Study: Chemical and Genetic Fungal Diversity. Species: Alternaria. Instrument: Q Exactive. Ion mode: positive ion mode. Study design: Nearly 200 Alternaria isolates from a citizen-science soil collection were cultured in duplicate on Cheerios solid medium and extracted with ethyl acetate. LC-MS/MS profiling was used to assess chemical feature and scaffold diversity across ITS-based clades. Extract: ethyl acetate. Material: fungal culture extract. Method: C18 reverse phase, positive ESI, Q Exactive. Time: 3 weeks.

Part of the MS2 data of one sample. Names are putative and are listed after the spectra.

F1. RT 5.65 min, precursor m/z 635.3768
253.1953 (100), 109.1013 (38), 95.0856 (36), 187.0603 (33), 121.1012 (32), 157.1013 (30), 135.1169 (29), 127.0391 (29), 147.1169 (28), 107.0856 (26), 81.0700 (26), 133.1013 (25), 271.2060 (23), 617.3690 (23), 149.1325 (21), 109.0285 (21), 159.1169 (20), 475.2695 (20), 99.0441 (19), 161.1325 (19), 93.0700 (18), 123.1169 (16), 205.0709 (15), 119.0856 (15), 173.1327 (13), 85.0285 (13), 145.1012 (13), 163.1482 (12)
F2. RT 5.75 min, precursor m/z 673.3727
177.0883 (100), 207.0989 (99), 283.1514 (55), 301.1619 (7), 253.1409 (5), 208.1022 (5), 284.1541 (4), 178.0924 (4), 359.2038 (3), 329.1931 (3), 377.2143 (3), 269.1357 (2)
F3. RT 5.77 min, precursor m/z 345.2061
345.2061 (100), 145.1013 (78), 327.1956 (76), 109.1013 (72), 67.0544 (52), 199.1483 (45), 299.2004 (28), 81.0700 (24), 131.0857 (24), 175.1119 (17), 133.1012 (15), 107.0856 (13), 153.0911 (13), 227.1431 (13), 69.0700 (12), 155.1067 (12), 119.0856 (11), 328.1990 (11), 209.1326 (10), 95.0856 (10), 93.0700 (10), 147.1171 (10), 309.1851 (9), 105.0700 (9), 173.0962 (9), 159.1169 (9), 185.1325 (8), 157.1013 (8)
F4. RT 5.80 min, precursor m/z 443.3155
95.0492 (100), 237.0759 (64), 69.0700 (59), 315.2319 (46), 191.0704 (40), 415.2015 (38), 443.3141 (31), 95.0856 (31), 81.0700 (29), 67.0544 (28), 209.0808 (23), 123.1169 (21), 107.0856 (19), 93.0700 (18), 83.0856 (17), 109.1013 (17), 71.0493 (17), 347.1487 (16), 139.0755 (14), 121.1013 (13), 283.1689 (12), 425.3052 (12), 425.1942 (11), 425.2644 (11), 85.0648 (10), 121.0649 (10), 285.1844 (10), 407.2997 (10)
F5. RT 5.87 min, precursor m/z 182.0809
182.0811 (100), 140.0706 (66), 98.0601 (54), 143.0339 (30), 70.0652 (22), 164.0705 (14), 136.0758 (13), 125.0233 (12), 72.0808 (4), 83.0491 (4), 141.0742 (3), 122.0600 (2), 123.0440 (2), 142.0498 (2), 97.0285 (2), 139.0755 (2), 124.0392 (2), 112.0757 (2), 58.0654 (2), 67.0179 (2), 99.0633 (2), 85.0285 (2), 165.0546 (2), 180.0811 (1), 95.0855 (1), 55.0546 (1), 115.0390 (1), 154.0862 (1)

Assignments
F1 (635.3768): C35H55O10+; most likely C35H54O10 as [M+H]+. No structure assigned. Likely class: Steroids and steroid derivatives. Confidence 0.94.
Peaks:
81.0700 = C6H9+
85.0285 = C4H5O2+
93.0700 = C7H9+
95.0856 = C7H11+
99.0441 = C5H7O2+
107.0856 = C8H11+
109.0285 = C6H5O2+
109.1013 = C8H13+
119.0856 = C9H11+
127.0391 = C6H7O3+
145.1012 = C11H13+
149.1325 = C11H17+
157.1013 = C12H13+
159.1169 = C12H15+
161.1325 = C12H17+
163.1482 = C12H19+
173.1327 = C13H17+
187.0603 = C8H11O5+
205.0709 = C8H13O6+
253.1953 = C19H25+
271.2060 = C19H27O+
475.2695 = C27H39O7+
617.3690 = C35H53O9+
F2 (673.3727): Unassigned.
F3 (345.2061): Composition C21H29O4+; not identified further. Confidence 1.00.
Peaks:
67.0544 = C5H7+
69.0700 = C5H9+
81.0700 = C6H9+
93.0700 = C7H9+
95.0856 = C7H11+
105.0700 = C8H9+
107.0856 = C8H11+
109.1013 = C8H13+
119.0856 = C9H11+
131.0857 = C10H11+
145.1013 = C11H13+
153.0911 = C9H13O2+
155.1067 = C9H15O2+
157.1013 = C12H13+
159.1169 = C12H15+
173.0962 = C12H13O+
175.1119 = C12H15O+
185.1325 = C14H17+
199.1483 = C15H19+
209.1326 = C16H17+
227.1431 = C16H19O+
299.2004 = C20H27O2+
309.1851 = C21H25O2+
327.1956 = C21H27O3+
345.2061 = C21H29O4+ (precursor)
F4 (443.3155): Composition C28H43O4+; not identified further. Confidence 0.98.
Peaks:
67.0544 = C5H7+
69.0700 = C5H9+
71.0493 = C4H7O+
81.0700 = C6H9+
83.0856 = C6H11+
85.0648 = C5H9O+
93.0700 = C7H9+
95.0492 = C6H7O+
95.0856 = C7H11+
107.0856 = C8H11+
109.1013 = C8H13+
121.0649 = C8H9O+
139.0755 = C8H11O2+
191.0704 = C11H11O3+
209.0808 = C11H13O4+
283.1689 = C19H23O2+
285.1844 = C19H25O2+
315.2319 = C21H31O2+
425.3052 = C28H41O3+
443.3141 = C28H43O4+ (precursor)
F5 (182.0809): Composition C9H12NO3+; not identified further.
Peaks:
70.0652 = C4H8N+
83.0491 = C5H7O+
98.0601 = C5H8NO+
125.0233 = C6H5O3+
136.0758 = C8H10NO+
140.0706 = C7H10NO2+
164.0705 = C9H10NO2+
182.0811 = C9H12NO3+ (precursor)
